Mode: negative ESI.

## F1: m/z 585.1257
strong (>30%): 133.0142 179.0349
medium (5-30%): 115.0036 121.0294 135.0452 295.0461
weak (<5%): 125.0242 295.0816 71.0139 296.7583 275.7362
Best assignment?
Ion C28H25O14-; neutral C28H26O14, RDBE 16; structure open. Energy setting: 27.5.
Peaks: 295.0461 = C13H11O8-; 179.0349 = C9H7O4-; 135.0452 = C8H7O2-; 133.0142 = C4H5O5-; 125.0242 = C6H5O3-; 121.0294 = C7H5O2-; 115.0036 = C4H3O4-

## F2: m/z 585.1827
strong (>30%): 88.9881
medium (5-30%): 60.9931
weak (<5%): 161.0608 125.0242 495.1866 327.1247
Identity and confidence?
Ion C26H33O15-, likely [M-H]- of C26H34O15; structure open. Energy setting: 27.5.
Peaks: 88.9881 = C2HO4-; 60.9931 = CHO3-

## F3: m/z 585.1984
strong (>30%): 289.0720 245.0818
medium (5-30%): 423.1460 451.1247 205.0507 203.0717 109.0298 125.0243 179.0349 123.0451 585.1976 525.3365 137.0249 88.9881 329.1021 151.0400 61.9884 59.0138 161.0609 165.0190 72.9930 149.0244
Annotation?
Ion C30H33O12-, likely [M-H]- of C30H34O12; structure open. Energy setting: 27.5.
Peaks: 585.1976 = C30H33O12- precursor; 451.1247 = C21H23O11-; 423.1460 = C24H23O7-; 289.0720 = C15H13O6-; 245.0818 = C14H13O4-; 205.0507 = C11H9O4-; 203.0717 = C12H11O3-; 179.0349 = C9H7O4-; 165.0190 = C8H5O4-; 161.0609 = C10H9O2-; 151.0400 = C8H7O3-; 149.0244 = C8H5O3-; 137.0249 = C7H5O3-; 125.0243 = C6H5O3-; 123.0451 = C7H7O2-; 109.0298 = C6H5O2-; 88.9881 = C2HO4-; 72.9930 = C2HO3-; 59.0138 = C2H3O2-

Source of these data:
Species named by the depositors: Taxus wallichiana var. chinensis
Instrument: Q Exactive
Data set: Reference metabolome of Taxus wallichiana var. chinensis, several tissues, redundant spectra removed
